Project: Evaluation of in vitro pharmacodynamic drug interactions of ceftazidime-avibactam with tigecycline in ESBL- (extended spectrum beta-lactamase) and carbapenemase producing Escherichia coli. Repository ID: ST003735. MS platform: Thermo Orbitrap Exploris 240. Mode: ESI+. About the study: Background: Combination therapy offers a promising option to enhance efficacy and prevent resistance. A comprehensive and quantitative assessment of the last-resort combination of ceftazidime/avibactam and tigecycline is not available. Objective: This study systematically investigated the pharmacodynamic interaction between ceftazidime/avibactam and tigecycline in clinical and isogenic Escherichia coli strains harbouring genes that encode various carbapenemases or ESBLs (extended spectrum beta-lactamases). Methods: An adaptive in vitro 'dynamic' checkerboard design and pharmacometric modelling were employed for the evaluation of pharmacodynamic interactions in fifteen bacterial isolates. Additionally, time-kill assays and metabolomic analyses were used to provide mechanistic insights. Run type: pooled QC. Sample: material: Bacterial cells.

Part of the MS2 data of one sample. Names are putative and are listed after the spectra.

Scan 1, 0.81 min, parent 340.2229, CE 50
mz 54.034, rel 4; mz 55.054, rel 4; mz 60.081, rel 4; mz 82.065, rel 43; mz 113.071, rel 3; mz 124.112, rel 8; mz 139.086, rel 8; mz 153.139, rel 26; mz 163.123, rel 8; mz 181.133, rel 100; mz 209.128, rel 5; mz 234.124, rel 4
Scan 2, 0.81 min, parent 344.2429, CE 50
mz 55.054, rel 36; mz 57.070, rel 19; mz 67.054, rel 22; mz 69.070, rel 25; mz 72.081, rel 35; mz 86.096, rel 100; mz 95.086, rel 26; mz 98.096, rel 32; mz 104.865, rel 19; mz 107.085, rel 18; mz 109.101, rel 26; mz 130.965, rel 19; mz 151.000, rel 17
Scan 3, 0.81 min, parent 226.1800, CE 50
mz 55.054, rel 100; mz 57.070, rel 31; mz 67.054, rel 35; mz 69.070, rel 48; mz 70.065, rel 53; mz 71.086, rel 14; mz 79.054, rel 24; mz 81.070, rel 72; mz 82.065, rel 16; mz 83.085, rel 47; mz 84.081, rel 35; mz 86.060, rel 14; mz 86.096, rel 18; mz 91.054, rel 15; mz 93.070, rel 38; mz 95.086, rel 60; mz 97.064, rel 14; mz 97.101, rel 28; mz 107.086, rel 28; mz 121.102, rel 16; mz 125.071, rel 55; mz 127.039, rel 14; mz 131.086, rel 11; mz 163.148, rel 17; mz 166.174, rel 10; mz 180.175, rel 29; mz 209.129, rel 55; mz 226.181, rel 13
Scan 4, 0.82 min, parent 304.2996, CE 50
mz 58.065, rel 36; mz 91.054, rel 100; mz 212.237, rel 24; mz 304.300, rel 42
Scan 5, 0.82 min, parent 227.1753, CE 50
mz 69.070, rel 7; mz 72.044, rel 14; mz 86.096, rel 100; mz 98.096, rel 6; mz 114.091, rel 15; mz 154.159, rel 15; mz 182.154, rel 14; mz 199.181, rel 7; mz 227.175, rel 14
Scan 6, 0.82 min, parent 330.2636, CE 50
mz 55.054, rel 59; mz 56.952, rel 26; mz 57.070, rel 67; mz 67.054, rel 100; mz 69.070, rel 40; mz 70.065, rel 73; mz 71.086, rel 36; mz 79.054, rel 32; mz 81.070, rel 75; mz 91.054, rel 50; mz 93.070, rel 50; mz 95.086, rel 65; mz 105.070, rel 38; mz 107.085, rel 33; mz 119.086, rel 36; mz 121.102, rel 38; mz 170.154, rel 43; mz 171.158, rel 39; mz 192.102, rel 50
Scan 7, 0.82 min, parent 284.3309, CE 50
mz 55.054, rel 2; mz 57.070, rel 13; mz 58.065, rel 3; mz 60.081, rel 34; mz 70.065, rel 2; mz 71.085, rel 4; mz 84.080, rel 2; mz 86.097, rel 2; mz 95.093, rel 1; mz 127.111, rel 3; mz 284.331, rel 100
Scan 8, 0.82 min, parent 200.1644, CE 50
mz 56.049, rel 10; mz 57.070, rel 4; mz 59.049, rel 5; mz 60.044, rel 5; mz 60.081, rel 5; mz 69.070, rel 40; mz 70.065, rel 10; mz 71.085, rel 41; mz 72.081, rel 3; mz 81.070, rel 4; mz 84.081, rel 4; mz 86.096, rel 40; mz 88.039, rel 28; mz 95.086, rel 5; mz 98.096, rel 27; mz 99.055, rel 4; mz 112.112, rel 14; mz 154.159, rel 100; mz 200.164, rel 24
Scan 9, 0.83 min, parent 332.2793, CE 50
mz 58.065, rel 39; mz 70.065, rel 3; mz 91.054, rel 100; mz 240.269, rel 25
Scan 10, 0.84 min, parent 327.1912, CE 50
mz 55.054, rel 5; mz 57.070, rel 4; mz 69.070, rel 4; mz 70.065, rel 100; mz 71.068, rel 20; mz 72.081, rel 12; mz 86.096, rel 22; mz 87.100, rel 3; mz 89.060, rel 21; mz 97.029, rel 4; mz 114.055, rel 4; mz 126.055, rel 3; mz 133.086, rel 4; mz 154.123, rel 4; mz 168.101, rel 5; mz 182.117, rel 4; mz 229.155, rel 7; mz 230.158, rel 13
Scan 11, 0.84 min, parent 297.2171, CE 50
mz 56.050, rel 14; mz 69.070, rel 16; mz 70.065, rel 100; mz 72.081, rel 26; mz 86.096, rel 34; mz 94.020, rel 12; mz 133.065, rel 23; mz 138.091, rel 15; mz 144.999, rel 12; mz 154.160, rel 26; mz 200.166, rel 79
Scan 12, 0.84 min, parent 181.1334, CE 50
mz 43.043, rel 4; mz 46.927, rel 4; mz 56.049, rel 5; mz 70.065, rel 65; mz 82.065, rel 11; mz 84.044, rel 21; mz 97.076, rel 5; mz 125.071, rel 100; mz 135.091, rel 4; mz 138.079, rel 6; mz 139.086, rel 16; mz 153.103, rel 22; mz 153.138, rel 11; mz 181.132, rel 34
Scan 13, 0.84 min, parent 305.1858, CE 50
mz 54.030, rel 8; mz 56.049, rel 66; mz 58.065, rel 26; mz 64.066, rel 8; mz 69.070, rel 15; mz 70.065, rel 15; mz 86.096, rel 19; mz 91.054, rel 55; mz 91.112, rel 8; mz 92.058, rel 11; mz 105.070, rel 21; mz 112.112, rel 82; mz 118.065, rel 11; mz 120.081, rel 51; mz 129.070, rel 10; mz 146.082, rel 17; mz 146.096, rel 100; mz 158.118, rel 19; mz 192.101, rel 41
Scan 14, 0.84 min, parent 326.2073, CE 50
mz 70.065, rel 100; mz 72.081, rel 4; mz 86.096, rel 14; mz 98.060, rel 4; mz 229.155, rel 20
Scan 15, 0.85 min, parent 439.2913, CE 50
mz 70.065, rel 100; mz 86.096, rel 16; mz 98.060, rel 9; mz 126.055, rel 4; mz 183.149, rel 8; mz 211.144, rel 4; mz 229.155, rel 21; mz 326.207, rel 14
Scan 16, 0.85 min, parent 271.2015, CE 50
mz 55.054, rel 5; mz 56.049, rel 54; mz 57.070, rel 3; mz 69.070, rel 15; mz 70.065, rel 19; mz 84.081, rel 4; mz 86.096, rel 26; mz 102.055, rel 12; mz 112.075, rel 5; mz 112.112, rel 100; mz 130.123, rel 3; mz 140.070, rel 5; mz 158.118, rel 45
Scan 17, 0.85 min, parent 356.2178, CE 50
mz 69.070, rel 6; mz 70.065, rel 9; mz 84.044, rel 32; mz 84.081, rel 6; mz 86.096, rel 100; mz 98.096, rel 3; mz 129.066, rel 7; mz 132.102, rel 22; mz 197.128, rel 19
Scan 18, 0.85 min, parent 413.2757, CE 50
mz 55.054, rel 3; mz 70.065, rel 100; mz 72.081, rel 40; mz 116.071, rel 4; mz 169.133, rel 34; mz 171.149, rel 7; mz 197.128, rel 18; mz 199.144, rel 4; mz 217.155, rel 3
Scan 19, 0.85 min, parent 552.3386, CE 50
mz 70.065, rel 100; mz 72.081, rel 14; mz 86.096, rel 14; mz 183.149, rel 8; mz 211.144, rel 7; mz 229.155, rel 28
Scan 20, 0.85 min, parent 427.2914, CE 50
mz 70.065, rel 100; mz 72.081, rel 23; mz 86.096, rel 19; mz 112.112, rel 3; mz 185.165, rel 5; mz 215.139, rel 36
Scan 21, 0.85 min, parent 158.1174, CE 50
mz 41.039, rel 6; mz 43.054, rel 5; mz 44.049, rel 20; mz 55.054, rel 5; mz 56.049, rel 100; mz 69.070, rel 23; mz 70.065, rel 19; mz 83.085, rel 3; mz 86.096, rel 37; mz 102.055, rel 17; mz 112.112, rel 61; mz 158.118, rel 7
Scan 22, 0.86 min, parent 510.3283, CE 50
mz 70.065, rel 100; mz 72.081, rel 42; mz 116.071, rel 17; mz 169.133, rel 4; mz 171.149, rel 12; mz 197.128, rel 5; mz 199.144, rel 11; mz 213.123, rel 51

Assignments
1 (340.2229): Best ion formula, uncertain: C17H30N3O4+.
Annotated peaks: 209.128 C11H17N2O2+ (C6H13NO2 lost); 181.133 C10H17N2O+ (C7H13NO3 lost); 163.123 C10H15N2+ (C7H15NO4 lost); 153.139 C9H17N2+ (C8H13NO4 lost); 139.086 C7H11N2O+; 124.112 C8H14N+; 82.065 C5H8N+
2 (344.2429): C18H34NO5+; most likely C18H33NO5 as [M+H]+. No structure assigned. Class: Carboxylic acids and derivatives. Confidence 0.71.
Annotated peaks: 109.101 C8H13+; 107.085 C8H11+; 98.096 C6H12N+; 95.086 C7H11+; 86.096 C5H12N+; 72.081 C4H10N+; 69.070 C5H9+; 67.054 C5H7+; 57.070 C4H9+; 55.054 C4H7+
3 (226.1800): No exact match. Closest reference: FA 13:1;O2 ([M+H-H2O]+ 227.1642), shifted by -0.9840 (+HN -O). Ion formula C13H24NO2+. The link is tentative.
Annotated peaks: 226.181 precursor; 180.175 C12H22N+ (CH2O2 lost); 163.148 C12H19+ (CH5NO2 lost); 121.102 C9H13+ (C4H11NO2 lost); 107.086 C8H11+ (C5H13NO2 lost); 97.101 C7H13+ (C6H11NO2 lost); 97.064 C6H9O+ (C7H15NO lost); 95.086 C7H11+ (C6H13NO2 lost); 93.070 C7H9+ (C6H15NO2 lost); 84.081 C5H10N+ (C8H14O2 lost); 83.085 C6H11+ (C7H13NO2 lost); 82.065 C5H8N+ (C8H16O2 lost); 81.070 C6H9+ (C7H15NO2 lost); 79.054 C6H7+ (C7H17NO2 lost); 71.086 C5H11+ (C8H13NO2 lost); 70.065 C4H8N+ (C9H16O2 lost); 69.070 C5H9+ (C8H15NO2 lost); 67.054 C5H7+ (C8H17NO2 lost); 57.070 C4H9+ (C9H15NO2 lost); 55.054 C4H7+ (C9H17NO2 lost)
4 (304.2996): Benzododecinium, CCCCCCCCCCCC[N+](C)(C)Cc1ccccc1 or a close isomer (C21H38N, [M]+). Class: Benzene and substituted derivatives.
Annotated peaks: 304.300 precursor; 212.237 C14H30N+ (C7H8 lost); 91.054 C7H7+; 58.065 C3H8N+
Possible structures for C21H38N [M]+ (probability): Benzododecinium, CCCCCCCCCCCC[N+](C)(C)Cc1ccccc1 0.97; not listed 0.03
5 (227.1753): Composition C12H23N2O2+; not identified further. Class: Carboxylic acids and derivatives. Confidence 1.00.
Annotated peaks: 227.175 precursor; 199.181 C11H23N2O+ (CO lost); 182.154 C11H20NO+ (CH3NO lost); 154.159 C10H20N+ (C2H3NO2 lost); 114.091 C6H12NO+ (C6H11NO lost); 98.096 C6H12N+ (C6H11NO2 lost); 86.096 C5H12N+ (C7H11NO2 lost); 72.044 C3H6NO+ (C9H17NO lost); 69.070 C5H9+ (C7H14N2O2 lost)
6 (330.2636): Composition C18H36NO4+; not identified further. Confidence 1.00.
Annotated peaks: 170.154 C10H20NO+ (C8H16O3 lost); 121.102 C9H13+; 119.086 C9H11+; 107.085 C8H11+; 105.070 C8H9+; 95.086 C7H11+; 93.070 C7H9+; 91.054 C7H7+; 81.070 C6H9+; 79.054 C6H7+; 71.086 C5H11+; 69.070 C5H9+; 67.054 C5H7+; 57.070 C4H9+; 55.054 C4H7+
7 (284.3309): C19H42N+; most likely C19H42N as [M]+. No structure assigned. Class: Organonitrogen compounds.
Annotated peaks: 284.331 precursor; 86.097 C5H12N+ (C14H30 lost); 71.085 C5H11+; 60.081 C3H10N+; 58.065 C3H8N+; 57.070 C4H9+; 55.054 C4H7+
Possible structures for C19H42N [M]+ (probability): cetrimonium, CCCCCCCCCCCCCCCC[N+](C)(C)C 0.17; not listed 0.83
8 (200.1644): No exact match. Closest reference: 2-methyl-2-(piperidin-1-yl)propanoic acid, CC(C)(C(=O)O)N1CCCCC1 ([M+H]+ 172.1332), shifted by +28.0313 (+C2H4). That gives C11H21NO2 ([M+H]+). The link is tentative. Possibly an in-source product of 11.
Annotated peaks: 200.164 precursor; 154.159 C10H20N+ (CH2O2 lost); 112.112 C7H14N+ (C4H8O2 lost); 98.096 C6H12N+ (C5H10O2 lost); 86.096 C5H12N+ (C6H10O2 lost); 84.081 C5H10N+ (C6H12O2 lost); 72.081 C4H10N+ (C7H12O2 lost); 70.065 C4H8N+ (C7H14O2 lost); 69.070 C5H9+ (C6H13NO2 lost); 59.049 C3H7O+ (C8H15NO lost); 56.049 C3H6N+ (C8H16O2 lost)
9 (332.2793): Composition C18H38NO4+; not identified further. Class: Fatty Acyls. Confidence 0.99.
Annotated peaks: 240.269 C16H34N+ (C2H4O4 lost); 91.054 C7H7+
10 (327.1912): C16H27N2O5+; most likely C16H26N2O5 as [M+H]+. No structure assigned.
Annotated peaks: 229.155 C11H21N2O3+ (C5H6O2 lost); 168.101 C9H14NO2+ (C7H13NO3 lost); 114.055 C5H8NO2+; 89.060 C4H9O2+; 86.096 C5H12N+; 72.081 C4H10N+; 70.065 C4H8N+; 55.054 C4H7+
11 (297.2171): Composition C16H29N2O3+; not identified further. Class: Carboxylic acids and derivatives. Confidence 0.99.
Annotated peaks: 138.091 C8H12NO+ (C8H17NO2 lost); 133.065 C9H9O+ (C7H20N2O2 lost); 86.096 C5H12N+; 72.081 C4H10N+; 70.065 C4H8N+; 69.070 C5H9+; 56.050 C3H6N+
12 (181.1334): Composition C10H17N2O+; not identified further. Confidence 0.99.
Annotated peaks: 181.132 precursor; 153.138 C9H17N2+ (CO lost); 153.103 C8H13N2O+ (C2H4 lost); 139.086 C7H11N2O+ (C3H6 lost); 135.091 C8H11N2+ (C2H6O lost); 125.071 C6H9N2O+ (C4H8 lost); 97.076 C5H9N2+ (C5H8O lost); 84.044 C4H6NO+ (C6H11N lost); 82.065 C5H8N+ (C5H9NO lost); 70.065 C4H8N+ (C6H9NO lost); 56.049 C3H6N+ (C7H11NO lost)
13 (305.1858): Best ion formula, uncertain: C17H25N2O3+. Confidence 0.78.
Annotated peaks: 192.101 C11H14NO2+ (C6H11NO lost); 158.118 C8H16NO2+ (C9H9NO lost); 146.096 C10H12N+ (C7H13NO3 lost); 129.070 C10H9+ (C7H16N2O3 lost); 120.081 C8H10N+ (C9H15NO3 lost); 118.065 C8H8N+ (C9H17NO3 lost); 112.112 C7H14N+ (C10H11NO3 lost); 105.070 C8H9+; 91.054 C7H7+; 86.096 C5H12N+; 70.065 C4H8N+; 69.070 C5H9+; 58.065 C3H8N+; 56.049 C3H6N+
Possible structures (probability): Ethylaminobenzylmethylcarbonyl group, CCCCC(C(=O)O)N1CCNC(Cc2ccccc2)C1=O as [M+H]+ 0.22; CC(C)CC(NCCNC(Cc1ccccc1)C(=O)O)C(=O)O as [M+H-H2O]+ (in silico) 0.04; not listed 0.74
14 (326.2073): C16H28N3O4+; most likely C16H27N3O4 as [M+H]+. No structure assigned. Confidence 0.98.
Annotated peaks: 229.155 C11H21N2O3+ (C5H7NO lost); 86.096 C5H12N+; 72.081 C4H10N+; 70.065 C4H8N+
Possible structures for C16H27N3O4 [M+H]+ (probability): Pro-Ile-Pro, CCC(C)C(NC(=O)C1CCCN1)C(=O)N1CCCC1C(=O)O 0.15; Ile-Pro-Pro, CCC(C)C(N)C(=O)N1CCCC1C(=O)N1CCCC1C(=O)O 0.08; Pro-Leu-Pro, CC(C)CC(NC(=O)C1CCCN1)C(=O)N1CCCC1C(=O)O 0.07; not listed 0.70
15 (439.2913): C22H39N4O5+; most likely C22H38N4O5 as [M+H]+. No structure assigned. Class: Polypeptides.
Annotated peaks: 326.207 C16H28N3O4+ (C6H11NO lost); 229.155 C11H21N2O3+; 183.149 C10H19N2O+; 98.060 C5H8NO+; 86.096 C5H12N+; 70.065 C4H8N+
Possible structures for C22H38N4O5 [M+H]+ (probability): CC(C)CC(N)C(=O)N1CCCC1C(=O)N1CCCC1C(=O)NC(CC(C)C)C(=O)O 0.04; CCC(C)C(NC(=O)C1CCCN1C(=O)C1CCCN1C(=O)C(N)CC(C)C)C(=O)O (in silico) 0.04; CCC(C)C(N)C(=O)N1CCCC1C(=O)N1CCCC1C(=O)NC(C(=O)O)C(C)CC (in silico) 0.03; CCC(C)C(N)C(=O)N1CCCC1C(=O)N1CCCC1C(=O)NC(CC(C)C)C(=O)O (in silico) 0.03; not listed 0.86
16 (271.2015): C14H27N2O3+; most likely C14H26N2O3 as [M+H]+. No structure assigned. Class: Carboxylic acids and derivatives. Confidence 0.83.
Annotated peaks: 158.118 C8H16NO2+ (C6H11NO lost); 140.070 C7H10NO2+ (C7H17NO lost); 112.112 C7H14N+ (C7H13NO3 lost); 112.075 C6H10NO+ (C8H17NO2 lost); 102.055 C4H8NO2+ (C10H19NO lost); 86.096 C5H12N+ (C9H15NO3 lost); 84.081 C5H10N+ (C9H17NO3 lost); 70.065 C4H8N+; 69.070 C5H9+; 56.049 C3H6N+; 55.054 C4H7+
17 (356.2178): Composition C17H30N3O5+; not identified further.
Annotated peaks: 197.128 C10H17N2O2+ (C7H13NO3 lost); 132.102 C6H14NO2+; 129.066 C5H9N2O2+; 86.096 C5H12N+; 84.081 C5H10N+; 84.044 C4H6NO+; 70.065 C4H8N+; 69.070 C5H9+
18 (413.2757): C20H37N4O5+; most likely C20H36N4O5 as [M+H]+. No structure assigned. Class: Polypeptides. Confidence 1.00.
Annotated peaks: 199.144 C10H19N2O2+; 197.128 C10H17N2O2+; 171.149 C9H19N2O+; 169.133 C9H17N2O+; 72.081 C4H10N+; 70.065 C4H8N+
Possible structures for C20H36N4O5 [M+H]+ (probability): CC(C)C(NC(=O)C(NC(=O)C(NC(=O)C1CCCN1)C(C)C)C(C)C)C(=O)O (in silico) 0.20; not listed 0.80
19 (552.3386): Composition C27H46N5O7+; not identified further. Confidence 0.91.
Annotated peaks: 229.155 C11H21N2O3+; 211.144 C11H19N2O2+; 183.149 C10H19N2O+; 86.096 C5H12N+; 72.081 C4H10N+; 70.065 C4H8N+
20 (427.2914): C21H39N4O5+; most likely C21H38N4O5 as [M+H]+. No structure assigned. Class: Polypeptides. Confidence 0.99.
Annotated peaks: 215.139 C10H19N2O3+; 185.165 C10H21N2O+; 86.096 C5H12N+; 72.081 C4H10N+; 70.065 C4H8N+
Possible structures for C21H38N4O5 [M+H]+ (probability): CC(C)CC(NC(=O)C(N)C(C)C)C(=O)N1CCCC1C(=O)NC(C(=O)O)C(C)C 0.15; CCC(C)C(NC(=O)C(N)C(C)C)C(=O)N1CCCC1C(=O)NC(C(=O)O)C(C)C (in silico) 0.07; not listed 0.78
21 (158.1174): Composition C8H16NO2+; not identified further. Co-elutes with 16, which gives this ion as a fragment: possibly formed in the source.
Annotated peaks: 158.118 precursor; 112.112 C7H14N+ (CH2O2 lost); 102.055 C4H8NO2+ (C4H8 lost); 86.096 C5H12N+ (C3H4O2 lost); 70.065 C4H8N+ (C4H8O2 lost); 69.070 C5H9+ (C3H7NO2 lost); 56.049 C3H6N+ (C5H10O2 lost); 55.054 C4H7+ (C4H9NO2 lost); 44.049 C2H6N+ (C6H10O2 lost); 43.054 C3H7+ (C5H9NO2 lost); 41.039 C3H5+ (C5H11NO2 lost)
22 (510.3283): Composition C25H44N5O6+; not identified further. Class: Polypeptides.
Annotated peaks: 213.123 C10H17N2O3+; 199.144 C10H19N2O2+; 197.128 C10H17N2O2+; 171.149 C9H19N2O+; 116.071 C5H10NO2+; 72.081 C4H10N+; 70.065 C4H8N+
